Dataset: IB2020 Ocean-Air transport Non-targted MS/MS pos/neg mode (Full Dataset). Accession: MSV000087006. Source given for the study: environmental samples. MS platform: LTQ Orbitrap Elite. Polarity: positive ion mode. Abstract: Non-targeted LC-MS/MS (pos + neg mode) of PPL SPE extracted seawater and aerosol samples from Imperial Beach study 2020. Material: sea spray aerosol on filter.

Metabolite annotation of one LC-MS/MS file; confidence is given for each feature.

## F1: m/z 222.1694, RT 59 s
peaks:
  - [146.1171, 508, "C7H16NO2+"]
  - [204.1006, 60]
  - [222.1692, 999, "precursor"]
ID: C10H24NO4+; most likely C10H23NO4 as [M+H]+. No structure assigned.

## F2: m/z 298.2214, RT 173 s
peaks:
  - [59.0495, 93, "C3H7O+"]
  - [89.0592, 300, "C4H9O2+"]
  - [103.0749, 667, "C5H11O2+"]
  - [121.0643, 105, "C8H9O+"]
  - [133.0854, 500, "C6H13O3+"]
  - [147.1011, 383, "C7H15O3+"]
  - [165.1113, 44, "C7H17O4+"]
  - [177.1118, 145]
  - [178.0968, 168]
  - [209.1378, 61, "C9H21O5+"]
  - [253.1638, 999, "C11H25O6+"]
  - [298.2221, 68, "precursor"]
ID: C13H32NO6+; most likely C13H28O6 as [M+NH4]+. No structure assigned. Likely class: Organooxygen compounds.

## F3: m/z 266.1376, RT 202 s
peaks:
  - [180.0650, 16, "C9H10NO3+"]
  - [195.0886, 41, "C10H13NO3+•"]
  - [196.0963, 118, "C10H14NO3+"]
  - [197.0999, 10]
  - [248.1275, 125, "C14H18NO3+"]
  - [249.1308, 14]
  - [266.1378, 999, "precursor"]
ID: The ion is C14H20NO4+.

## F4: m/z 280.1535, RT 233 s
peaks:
  - [248.1277, 999, "C14H18NO3+"]
  - [249.1308, 107]
  - [280.1537, 484, "precursor"]
ID: The ion is C15H22NO4+.

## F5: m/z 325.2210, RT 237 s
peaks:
  - [57.0313, 74]
  - [57.0342, 212, "C3H5O+"]
  - [59.0468, 78]
  - [59.0498, 264, "C3H7O+"]
  - [73.0280, 288, "C3H5O2+"]
  - [75.0437, 700, "C3H7O2+"]
  - [85.0649, 61, "C5H9O+"]
  - [91.0383, 116, "C3H7O3+"]
  - [97.0643, 167, "C6H9O+"]
  - [99.0441, 53, "C5H7O2+"]
  - [99.0800, 129, "C6H11O+"]
  - [113.0593, 301, "C6H9O2+"]
  - [115.0750, 853, "C6H11O2+"]
  - [117.0904, 198, "C6H13O2+"]
  - [133.0855, 999, "C6H13O3+"]
  - [173.1167, 341, "C9H17O3+"]
  - [191.1274, 263, "C9H19O4+"]
  - [195.0638, 54]
  - [223.0950, 55]
  - [249.1687, 68, "C12H25O5+"]
  - [263.1248, 87]
  - [265.1042, 74]
  - [267.1807, 53]
  - [279.1224, 85]
  - [293.1003, 83]
  - [307.1147, 271]
  - [307.1505, 102]
  - [325.2244, 107, "precursor"]
ID: C15H33O7+; most likely C15H32O7 as [M+H]+. No structure assigned.
Chance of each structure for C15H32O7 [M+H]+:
- CC(O)COCC(COCC(C)OCC(C)O)OCC(C)O: 0.12
- CC(O)COC(C)COCC(O)COC(C)COC(C)CO: 0.05
- other: 0.83

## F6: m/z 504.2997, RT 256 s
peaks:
  - [59.0495, 46, "C3H7O+"]
  - [73.0280, 587, "C3H5O2+"]
  - [87.0437, 161, "C4H7O2+"]
  - [89.0592, 933, "C4H9O2+"]
  - [101.0592, 42, "C5H9O2+"]
  - [103.0385, 84, "C4H7O3+"]
  - [103.0750, 90, "C5H11O2+"]
  - [107.0699, 76, "C4H11O3+"]
  - [117.0541, 794, "C5H9O3+"]
  - [131.0699, 77, "C6H11O3+"]
  - [133.0854, 999, "C6H13O3+"]
  - [147.1005, 51, "C7H15O3+"]
  - [161.0807, 92, "C7H13O4+"]
  - [177.1117, 218, "C8H17O4+"]
  - [205.1064, 64, "C9H17O5+"]
ID: C21H46NO12+; most likely C21H42O12 as [M+NH4]+. No structure assigned. Likely class: Carboxylic acids and derivatives.
Chance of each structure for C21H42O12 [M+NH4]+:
- O=C(O)CCOCCOCCOCCOCCOCCOCCOCCOCCOCCO: 0.14
- COC(=O)COCCOCCOCCOCCOCCOCCOCCOCCOCCO: 0.07
- other: 0.79

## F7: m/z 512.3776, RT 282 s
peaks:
  - [167.0701, 19, "C9H11O3+"]
  - [186.1479, 36, "C10H20NO2+"]
  - [204.1588, 125, "C10H22NO3+"]
  - [244.1903, 37, "C13H26NO3+"]
  - [262.2004, 308, "C13H28NO4+"]
  - [302.2313, 50]
  - [320.2421, 447, "C16H34NO5+"]
  - [378.2836, 203, "C19H40NO6+"]
  - [436.3253, 218, "C22H46NO7+"]
  - [494.3672, 116, "C25H52NO8+"]
  - [512.3774, 999, "precursor"]
ID: Best ion formula, uncertain: C25H54NO9+.

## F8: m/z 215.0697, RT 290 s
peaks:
  - [121.0280, 439, "C7H5O2+"]
  - [215.0697, 999, "precursor"]
ID: C13H11O3+; most likely C13H10O3 as [M+H]+. No structure assigned.
Chance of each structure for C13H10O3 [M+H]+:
- Phenyl salicylate, O=C(Oc1ccccc1)c1ccccc1O: 0.15
- 4,4'-Dihydroxybenzophenone, O=C(c1ccc(O)cc1)c1ccc(O)cc1: 0.05
- other: 0.80

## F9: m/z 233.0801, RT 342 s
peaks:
  - [145.0644, 131, "C10H9O+"]
  - [173.0592, 292, "C11H9O2+"]
  - [187.0749, 54, "C12H11O2+"]
  - [191.0698, 43, "C11H11O3+"]
  - [197.0592, 293, "C13H9O2+"]
  - [215.0697, 337, "C13H11O3+"]
  - [215.1059, 21]
  - [233.0802, 999, "precursor"]
ID: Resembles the [M+H-H2O]+ spectrum of 8-hydroxy-3-(4-oxopentyl)-3,4-dihydroisochromen-1-one (CC(=O)CCCC1Cc2cccc(O)c2C(=O)O1, m/z 231.1016); the precursor differs by +O -CH2. Ion formula C13H13O4+. Treat the relationship as a lead only.

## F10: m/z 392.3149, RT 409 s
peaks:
  - [107.0852, 52, "C8H11+"]
  - [109.1012, 44, "C8H13+"]
  - [121.0642, 45, "C8H9O+"]
  - [135.1161, 78, "C10H15+"]
  - [147.1166, 59, "C11H15+"]
  - [149.1322, 73, "C11H17+"]
  - [161.1320, 74, "C12H17+"]
  - [163.1473, 84, "C12H19+"]
  - [167.1062, 117, "C10H15O2+"]
  - [175.1477, 41, "C13H19+"]
  - [187.1482, 42, "C14H19+"]
  - [193.1215, 53, "C12H17O2+"]
  - [195.1379, 57, "C12H19O2+"]
  - [201.1636, 58, "C15H21+"]
  - [215.1785, 60, "C16H23+"]
  - [221.1537, 100]
  - [243.2091, 44, "C18H27+"]
  - [247.1688, 95, "C16H23O2+"]
  - [261.1846, 75, "C17H25O2+"]
  - [275.2005, 75]
  - [339.2671, 85, "C24H35O+"]
  - [357.2779, 999, "C24H37O2+"]
  - [374.2332, 54]
  - [374.3042, 681, "C24H40NO2+"]
  - [383.9975, 127]
  - [392.3162, 99, "precursor"]
ID: C24H42NO3+; most likely C24H41NO3 as [M+H]+. No structure assigned. Likely class: Steroids and steroid derivatives.
Chance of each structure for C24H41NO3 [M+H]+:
- CC(CCC(=O)O)C1CCC2C3CCC4CC(N)CCC4(C)C3CC(O)C12C: 0.18
- CC(CCC(=O)O)C1CCC2C3C(O)CC4CC(N)CCC4(C)C3CCC12C: 0.11
- CC(CCC(=O)O)C1C(N)CC2C3CCC4CCCCC4(C)C3CC(O)C21C: 0.04
- CC(CCC(=O)O)C1CCC2C3CCC4CC(O)CCC4(C)C3CC(N)C12C: 0.03
- other: 0.64

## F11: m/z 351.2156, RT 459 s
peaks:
  - [95.0856, 21, "C7H11+"]
  - [107.0855, 21, "C8H11+"]
  - [109.0651, 16, "C7H9O+"]
  - [109.1011, 21, "C8H13+"]
  - [125.0961, 16, "C8H13O+"]
  - [137.0964, 17, "C9H13O+"]
  - [149.0961, 19, "C10H13O+"]
  - [151.0746, 18, "C9H11O2+"]
  - [153.0908, 16, "C9H13O2+"]
  - [165.0902, 20, "C10H13O2+"]
  - [167.1061, 46, "C10H15O2+"]
  - [230.1534, 36]
  - [237.1094, 19]
  - [251.1251, 17]
  - [287.1997, 59, "C19H27O2+"]
  - [289.2153, 21, "C19H29O2+"]
  - [291.1029, 25]
  - [291.1581, 23, "C17H23O4+"]
  - [291.1954, 16]
  - [305.1171, 17]
  - [305.1717, 18]
  - [305.2102, 24, "C19H29O3+"]
  - [309.1127, 17]
  - [315.1965, 25]
  - [323.1290, 17]
  - [333.1123, 30]
  - [333.2047, 66, "C20H29O4+"]
  - [351.2139, 999, "precursor"]
ID: The ion is C20H31O5+.

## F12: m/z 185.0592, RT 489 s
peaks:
  - [129.0695, 227, "C10H9+"]
  - [141.0695, 142, "C11H9+"]
  - [157.0644, 100, "C11H9O+"]
  - [185.0591, 999, "precursor"]
ID: The ion is C12H9O2+.

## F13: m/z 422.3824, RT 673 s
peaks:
  - [57.0705, 57, "C4H9+"]
  - [71.0851, 157, "C5H11+"]
  - [81.0699, 51, "C6H9+"]
  - [83.0855, 44, "C6H11+"]
  - [85.1007, 142, "C6H13+"]
  - [89.0592, 999]
  - [90.0624, 106]
  - [95.0853, 51, "C7H11+"]
  - [97.1007, 56, "C7H13+"]
  - [107.0699, 149, "C4H11O3+"]
  - [109.1006, 72, "C8H13+"]
  - [111.1167, 44, "C8H15+"]
  - [121.1010, 40, "C9H13+"]
  - [123.1164, 56, "C9H15+"]
  - [130.0863, 42]
  - [133.0854, 642]
  - [134.0890, 107]
  - [135.1166, 42, "C10H15+"]
  - [151.0963, 102, "C6H15O4+"]
  - [177.1115, 115]
  - [184.0750, 178]
  - [193.1219, 41]
  - [195.1220, 437, "C8H19O5+"]
  - [377.3235, 87, "C21H45O5+"]
  - [422.3799, 56, "precursor"]
ID: C23H52NO5+; most likely C23H48O5 as [M+NH4]+. No structure assigned. Likely class: Organooxygen compounds.
Chance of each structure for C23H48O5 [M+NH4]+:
- 2-[2-[2-(2-pentadecoxyethoxy)ethoxy]ethoxy]ethanol, CCCCCCCCCCCCCCCOCCOCCOCCOCCO: 0.53
- other: 0.47

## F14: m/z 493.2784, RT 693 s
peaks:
  - [413.3221, 999, "C22H46NaO5+"]
ID: C22H46NaO8S+; most likely C22H46O8S as [M+Na]+. No structure assigned.

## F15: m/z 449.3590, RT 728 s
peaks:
  - [51.0225, 18, "C4H3+"]
  - [53.0791, 19]
  - [95.1155, 17]
  - [97.1246, 18]
  - [109.0999, 36, "C8H13+"]
  - [116.9155, 23]
  - [116.9995, 22]
  - [123.1154, 36, "C9H15+"]
  - [149.0221, 48]
  - [150.0256, 48]
  - [168.9085, 22]
  - [208.0291, 23]
  - [214.7514, 22]
  - [285.7450, 19]
  - [337.2327, 91, "C18H34NaO4+"]
  - [369.2960, 334, "C20H42NaO4+"]
  - [395.8121, 24]
  - [440.3301, 20]
  - [449.3582, 999, "precursor"]
ID: C26H50NaO4+; most likely C26H50O4 as [M+Na]+. No structure assigned. Likely class: Fatty Acyls. This ion alone may not settle the call.
